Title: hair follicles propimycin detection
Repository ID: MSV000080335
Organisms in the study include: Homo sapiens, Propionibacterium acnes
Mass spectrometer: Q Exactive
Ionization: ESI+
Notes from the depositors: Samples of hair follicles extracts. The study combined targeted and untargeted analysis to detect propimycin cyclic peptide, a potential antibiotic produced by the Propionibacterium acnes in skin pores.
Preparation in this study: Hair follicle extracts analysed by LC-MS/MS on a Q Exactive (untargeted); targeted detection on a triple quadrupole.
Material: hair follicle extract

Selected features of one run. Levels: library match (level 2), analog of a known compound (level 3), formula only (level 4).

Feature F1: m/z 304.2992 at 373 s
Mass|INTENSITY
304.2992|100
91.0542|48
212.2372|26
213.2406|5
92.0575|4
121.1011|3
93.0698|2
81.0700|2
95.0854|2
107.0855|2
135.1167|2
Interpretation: [M]+ of C21H38N: Benzododecinium, CCCCCCCCCCCC[N+](C)(C)Cc1ccccc1, or an isomer much like it. Class: Benzene and substituted derivatives.
Ranked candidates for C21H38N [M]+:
Benzododecinium, CCCCCCCCCCCC[N+](C)(C)Cc1ccccc1 (0.94)
something else (0.06)

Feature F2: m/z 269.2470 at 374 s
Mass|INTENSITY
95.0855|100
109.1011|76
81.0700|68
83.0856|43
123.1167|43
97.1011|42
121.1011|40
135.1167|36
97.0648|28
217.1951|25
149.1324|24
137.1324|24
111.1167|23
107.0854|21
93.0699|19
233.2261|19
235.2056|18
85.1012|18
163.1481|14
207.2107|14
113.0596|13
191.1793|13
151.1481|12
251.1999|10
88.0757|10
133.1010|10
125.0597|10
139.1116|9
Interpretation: Composition C17H33O2+; not identified further.

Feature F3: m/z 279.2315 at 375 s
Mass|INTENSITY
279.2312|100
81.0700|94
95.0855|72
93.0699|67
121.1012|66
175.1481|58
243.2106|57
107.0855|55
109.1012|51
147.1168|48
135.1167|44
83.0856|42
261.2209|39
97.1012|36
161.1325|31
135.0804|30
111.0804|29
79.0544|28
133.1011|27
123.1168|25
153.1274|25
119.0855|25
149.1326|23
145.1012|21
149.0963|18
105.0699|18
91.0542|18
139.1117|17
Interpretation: Composition C18H31O2+; not identified further. Class: Fatty Acyls.

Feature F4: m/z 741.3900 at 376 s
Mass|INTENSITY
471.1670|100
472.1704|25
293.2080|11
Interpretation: No annotation.

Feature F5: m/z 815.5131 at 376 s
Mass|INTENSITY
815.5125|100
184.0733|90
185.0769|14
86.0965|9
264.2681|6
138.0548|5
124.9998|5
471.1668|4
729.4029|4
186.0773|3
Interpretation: Unassigned.

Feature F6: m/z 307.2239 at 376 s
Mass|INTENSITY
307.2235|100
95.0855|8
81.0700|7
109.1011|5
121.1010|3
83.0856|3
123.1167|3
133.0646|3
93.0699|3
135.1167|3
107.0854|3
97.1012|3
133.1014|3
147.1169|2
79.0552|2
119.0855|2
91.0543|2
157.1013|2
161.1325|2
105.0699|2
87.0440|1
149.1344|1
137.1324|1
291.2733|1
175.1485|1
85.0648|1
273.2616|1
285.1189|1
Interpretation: Composition C17H32NaO3+; not identified further. Another ion of the same compound would help confirm this.

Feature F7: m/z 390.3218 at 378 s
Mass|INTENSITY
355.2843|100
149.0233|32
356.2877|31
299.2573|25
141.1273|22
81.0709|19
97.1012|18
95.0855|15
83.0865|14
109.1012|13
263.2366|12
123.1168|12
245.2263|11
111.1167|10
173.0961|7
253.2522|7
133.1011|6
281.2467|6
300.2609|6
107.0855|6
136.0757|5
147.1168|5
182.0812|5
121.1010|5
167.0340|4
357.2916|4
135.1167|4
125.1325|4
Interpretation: Likely formula C21H40O5 ([M+NH4]+, ion C21H44NO5+).

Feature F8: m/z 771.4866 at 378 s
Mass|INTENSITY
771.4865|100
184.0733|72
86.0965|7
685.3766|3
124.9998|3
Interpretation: Unassigned.

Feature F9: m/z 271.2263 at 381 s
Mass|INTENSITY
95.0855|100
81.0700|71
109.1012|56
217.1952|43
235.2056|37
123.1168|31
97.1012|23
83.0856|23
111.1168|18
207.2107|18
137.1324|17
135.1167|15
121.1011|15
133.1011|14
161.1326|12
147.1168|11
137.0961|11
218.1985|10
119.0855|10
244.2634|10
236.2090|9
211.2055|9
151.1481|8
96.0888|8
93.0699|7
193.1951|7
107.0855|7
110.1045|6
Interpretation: Level 3: related to the [M+H]+ ion of 8-hydroxy-8-(3-octyloxiran-2-yl)octanoic acid, CCCCCCCCC1OC1C(O)CCCCCCC(=O)O, with -C2H4O (-44.0262 Da). Ion C16H31O3+, neutral C16H30O3. The scaffold is a hypothesis.

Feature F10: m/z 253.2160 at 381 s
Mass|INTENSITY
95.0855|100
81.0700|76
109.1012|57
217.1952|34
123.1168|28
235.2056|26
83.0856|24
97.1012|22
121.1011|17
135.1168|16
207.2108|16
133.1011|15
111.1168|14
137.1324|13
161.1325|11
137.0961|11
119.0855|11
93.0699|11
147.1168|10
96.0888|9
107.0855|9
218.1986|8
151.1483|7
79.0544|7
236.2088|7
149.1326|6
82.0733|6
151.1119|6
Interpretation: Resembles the [M+H]+ spectrum of FA 20:2 (m/z 309.2788); the precursor differs by -C4H8. That gives C16H28O2 ([M+H]+). Reads as C4H8 fewer (shorter chain). The scaffold is a hypothesis.

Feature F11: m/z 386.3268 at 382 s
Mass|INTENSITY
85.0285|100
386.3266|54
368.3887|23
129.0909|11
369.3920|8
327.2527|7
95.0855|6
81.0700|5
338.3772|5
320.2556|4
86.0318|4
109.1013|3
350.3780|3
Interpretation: Level 3: CAR 15:0 | C22H43NO4 | [M+H]+.

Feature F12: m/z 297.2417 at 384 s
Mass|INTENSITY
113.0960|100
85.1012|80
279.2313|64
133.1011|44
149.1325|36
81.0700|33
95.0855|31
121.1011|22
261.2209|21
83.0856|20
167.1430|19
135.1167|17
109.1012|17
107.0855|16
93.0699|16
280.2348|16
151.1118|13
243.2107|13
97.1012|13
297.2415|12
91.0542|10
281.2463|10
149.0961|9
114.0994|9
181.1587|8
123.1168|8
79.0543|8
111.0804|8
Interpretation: Composition C18H33O3+; not identified further. Class: Fatty Acyls.

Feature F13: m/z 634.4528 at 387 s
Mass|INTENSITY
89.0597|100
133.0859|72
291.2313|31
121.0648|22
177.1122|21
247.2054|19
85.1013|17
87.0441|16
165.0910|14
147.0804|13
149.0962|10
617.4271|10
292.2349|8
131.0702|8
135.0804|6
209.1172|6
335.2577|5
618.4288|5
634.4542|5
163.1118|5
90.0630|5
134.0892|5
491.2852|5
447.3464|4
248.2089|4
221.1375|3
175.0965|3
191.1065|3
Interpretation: Neutral formula C33H60O10 ([M+NH4]+); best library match Nonoxynol-9, SMILES O(CCOCCOCCOCCOCCOCCOCCO)CCOCCOc1ccc(CCCCCCCCC)cc1. Belongs to Benzenoids > Phenol ethers.

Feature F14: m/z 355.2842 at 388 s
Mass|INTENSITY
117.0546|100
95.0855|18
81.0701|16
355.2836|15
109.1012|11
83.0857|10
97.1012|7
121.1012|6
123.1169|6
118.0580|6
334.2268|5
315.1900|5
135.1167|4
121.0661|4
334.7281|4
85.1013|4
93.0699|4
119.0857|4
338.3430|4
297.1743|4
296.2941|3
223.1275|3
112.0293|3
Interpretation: Composition C21H39O4+; not identified further.

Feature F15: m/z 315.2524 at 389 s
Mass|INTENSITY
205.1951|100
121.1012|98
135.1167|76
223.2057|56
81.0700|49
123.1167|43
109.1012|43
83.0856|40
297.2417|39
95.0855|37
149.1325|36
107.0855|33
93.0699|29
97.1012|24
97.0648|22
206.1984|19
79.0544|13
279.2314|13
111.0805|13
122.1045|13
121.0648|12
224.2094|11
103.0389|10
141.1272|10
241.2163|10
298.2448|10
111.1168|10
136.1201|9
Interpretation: Likely formula C18H34O4 ([M+H]+, ion C18H35O4+). Class: Glycerolipids.

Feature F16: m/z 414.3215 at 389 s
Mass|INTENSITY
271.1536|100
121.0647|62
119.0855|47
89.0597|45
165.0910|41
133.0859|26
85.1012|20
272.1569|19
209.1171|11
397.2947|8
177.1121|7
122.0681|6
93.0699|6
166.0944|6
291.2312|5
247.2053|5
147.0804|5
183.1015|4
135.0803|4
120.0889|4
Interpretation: Likely formula C23H40O5 ([M+NH4]+, ion C23H44NO5+).
Ranked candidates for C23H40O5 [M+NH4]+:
nonoxynol 4, CCCCCCCCCc1ccc(OCCOCCOCCOCCO)cc1 (0.08)
CCCCCCC(C)(C)c1ccc(OCCOCCOCCOCCO)cc1 (0.05)
something else (0.87)

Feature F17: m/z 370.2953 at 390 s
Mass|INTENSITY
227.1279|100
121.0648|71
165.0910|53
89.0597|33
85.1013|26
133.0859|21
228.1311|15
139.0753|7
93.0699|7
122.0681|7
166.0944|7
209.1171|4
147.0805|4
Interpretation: Likely formula C21H36O4 ([M+NH4]+, ion C21H40NO4+).
Ranked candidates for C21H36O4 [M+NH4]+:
CCCCCCC(C)(C)c1ccc(OCCOCCOCCO)cc1 (0.29)
something else (0.71)

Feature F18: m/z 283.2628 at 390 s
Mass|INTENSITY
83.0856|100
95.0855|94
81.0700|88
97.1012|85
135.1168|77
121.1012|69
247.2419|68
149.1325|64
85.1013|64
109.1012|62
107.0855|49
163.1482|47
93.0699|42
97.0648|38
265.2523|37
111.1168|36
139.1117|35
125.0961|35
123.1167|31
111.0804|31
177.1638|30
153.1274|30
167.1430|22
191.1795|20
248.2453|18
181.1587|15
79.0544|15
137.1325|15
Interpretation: Composition C18H35O2+; not identified further. Class: Fatty Acyls.

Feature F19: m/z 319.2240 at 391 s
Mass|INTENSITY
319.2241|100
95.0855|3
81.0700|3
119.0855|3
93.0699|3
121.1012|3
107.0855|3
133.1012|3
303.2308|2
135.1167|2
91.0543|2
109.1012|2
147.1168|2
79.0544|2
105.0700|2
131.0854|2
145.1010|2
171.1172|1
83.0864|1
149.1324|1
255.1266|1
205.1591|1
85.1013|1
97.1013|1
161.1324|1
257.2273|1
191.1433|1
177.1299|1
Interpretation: Composition C18H32NaO3+; not identified further. Another ion of the same compound would help confirm this.

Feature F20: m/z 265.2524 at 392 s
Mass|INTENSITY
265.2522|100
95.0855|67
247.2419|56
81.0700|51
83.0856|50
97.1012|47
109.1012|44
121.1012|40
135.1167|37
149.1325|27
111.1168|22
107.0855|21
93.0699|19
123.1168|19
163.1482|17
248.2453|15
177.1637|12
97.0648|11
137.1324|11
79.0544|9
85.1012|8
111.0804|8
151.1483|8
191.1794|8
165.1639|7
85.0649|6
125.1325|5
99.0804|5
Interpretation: Composition C18H33O+; not identified further. Class: Fatty Acyls. May be an in-source fragment of F18.

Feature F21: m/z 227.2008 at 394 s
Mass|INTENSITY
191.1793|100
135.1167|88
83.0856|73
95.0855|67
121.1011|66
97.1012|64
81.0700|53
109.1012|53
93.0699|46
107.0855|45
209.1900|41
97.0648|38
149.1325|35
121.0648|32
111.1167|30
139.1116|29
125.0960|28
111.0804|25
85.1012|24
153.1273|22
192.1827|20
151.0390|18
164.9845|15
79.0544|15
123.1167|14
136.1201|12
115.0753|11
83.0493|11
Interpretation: Likely formula C14H26O2 ([M+H]+, ion C14H27O2+).
Ranked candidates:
delta-Tetradecalactone, CCCCCCCCCC1CCCC(=O)O1 as [M+H]+ (0.13)
gamma-Tetradecalactone, CCCCCCCCCCC1CCC(=O)O1 as [M+H]+ (0.07)
hydroxytetradecanoate, CCCCCCCCCCCC(O)CC(=O)O as [M+H-H2O]+ (0.06)
something else (0.74)

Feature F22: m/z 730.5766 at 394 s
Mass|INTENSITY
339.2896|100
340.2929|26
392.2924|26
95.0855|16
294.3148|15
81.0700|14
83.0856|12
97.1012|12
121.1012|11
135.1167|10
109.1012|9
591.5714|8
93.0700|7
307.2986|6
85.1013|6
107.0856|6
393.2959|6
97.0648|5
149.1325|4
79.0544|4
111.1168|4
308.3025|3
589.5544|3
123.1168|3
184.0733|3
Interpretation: Composition C41H81NO7P+; not identified further.
